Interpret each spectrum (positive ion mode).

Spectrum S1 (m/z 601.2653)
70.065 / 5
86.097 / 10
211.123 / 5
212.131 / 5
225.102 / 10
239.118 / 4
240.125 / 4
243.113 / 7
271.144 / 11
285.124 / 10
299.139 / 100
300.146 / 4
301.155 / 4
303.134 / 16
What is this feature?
Ion formula C33H37N4O7+; adduct and structure open. Likely class: Tetrapyrroles and derivatives. Confidence 0.95. Retention 2.7 min.
Peak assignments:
  70.065: C4H8N+
  86.097: C5H12N+
  211.123: C14H15N2+
  225.102: C14H13N2O+
  239.118: C15H15N2O+
  243.113: C14H15N2O2+
  271.144: C16H19N2O2+
  285.124: C16H17N2O3+
  299.139: C17H19N2O3+
  303.134: C16H19N2O4+

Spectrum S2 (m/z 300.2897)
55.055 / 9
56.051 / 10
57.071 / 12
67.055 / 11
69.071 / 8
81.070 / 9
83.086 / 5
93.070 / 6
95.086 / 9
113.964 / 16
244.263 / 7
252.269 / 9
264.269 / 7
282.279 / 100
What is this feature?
Likely formula C18H37NO2 ([M+H]+, ion C18H38NO2+). Confidence 0.94. Retention 2.8 min.
Peak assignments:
  55.055: C4H7+
  56.051: C3H6N+
  57.071: C4H9+
  67.055: C5H7+
  69.071: C5H9+
  81.070: C6H9+
  83.086: C6H11+
  93.070: C7H9+
  95.086: C7H11+
  244.263: C15H34NO+ (C3H4O lost)
  252.269: C17H34N+ (CH4O2 lost)
  264.269: C18H34N+ (2 H2O lost)
  282.279: C18H36NO+ (H2O lost)

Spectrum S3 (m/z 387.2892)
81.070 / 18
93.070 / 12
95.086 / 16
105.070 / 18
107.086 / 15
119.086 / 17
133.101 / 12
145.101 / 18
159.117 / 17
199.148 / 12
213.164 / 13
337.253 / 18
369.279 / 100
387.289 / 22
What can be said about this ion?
[M+H-2H2O]+ of C25H42O5: Cholic Acid, Methyl Ester, COC(=O)CCC(C)C1CCC2C3C(O)CC4CC(O)CCC4(C)C3CC(O)C12C. Confidence 0.94. Retention 2.9 min.
Peak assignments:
  81.070: C6H9+
  93.070: C7H9+
  95.086: C7H11+
  105.070: C8H9+
  107.086: C8H11+
  119.086: C9H11+
  133.101: C10H13+
  145.101: C11H13+
  159.117: C12H15+
  199.148: C15H19+ (C10H20O3 lost)
  213.164: C16H21+ (C9H18O3 lost)
  337.253: C24H33O+ (CH6O2 lost)
  369.279: C25H37O2+ (H2O lost)
  387.289: precursor
Ranked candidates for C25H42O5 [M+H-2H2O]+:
  Cholic Acid, Methyl Ester, COC(=O)CCC(C)C1CCC2C3C(O)CC4CC(O)CCC4(C)C3CC(O)C12C, p=94%
  other, p=6%

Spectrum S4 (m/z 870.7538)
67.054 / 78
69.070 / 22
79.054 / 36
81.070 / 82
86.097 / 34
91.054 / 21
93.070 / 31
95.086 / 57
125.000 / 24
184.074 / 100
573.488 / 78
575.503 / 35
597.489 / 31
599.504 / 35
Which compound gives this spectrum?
Precursor ion composition C55H100NO6+; no structure assigned. Retention 4.3 min.
Peak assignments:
  67.054: C5H7+
  69.070: C5H9+
  79.054: C6H7+
  81.070: C6H9+
  86.097: C5H12N+
  91.054: C7H7+
  93.070: C7H9+
  95.086: C7H11+
  184.074: C9H12O4+•
  573.488: C37H65O4+
  575.503: C37H67O4+
  597.489: C39H65O4+
  599.504: C39H67O4+

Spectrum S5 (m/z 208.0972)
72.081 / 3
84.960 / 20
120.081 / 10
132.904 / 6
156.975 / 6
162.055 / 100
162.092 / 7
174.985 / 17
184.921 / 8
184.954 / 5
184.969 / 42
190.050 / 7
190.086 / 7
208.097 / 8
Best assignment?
Likely formula C11H13NO3 ([M+H]+, ion C11H14NO3+). Confidence 0.91. Retention 6.8 min.
Peak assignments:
  120.081: C8H10N+ (C3H4O3 lost)
  162.055: C9H8NO2+ (C2H6O lost)
  162.092: C10H12NO+ (CH2O2 lost)
  190.086: C11H12NO2+ (H2O lost)
  208.097: precursor
Ranked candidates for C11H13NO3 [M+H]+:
  N-acetylphenylalanine, CC(=O)NC(Cc1ccccc1)C(=O)O, p=36%
  ethyl 2-acetamidobenzoate, CCOC(=O)c1ccccc1NC(C)=O, p=4%
  other, p=60%

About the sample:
Organism: Mus musculus
Mass spectrometer: Q Exactive
Health: Chagas disease
Method: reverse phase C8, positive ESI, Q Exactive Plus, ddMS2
Treatment: Trypanosoma cruzi infection
Time: 12 days post infection
Setting: 7.5 cm from anus
Material: large intestine tissue
Project: Mice GIMap Large-Intestine Positive
Accession: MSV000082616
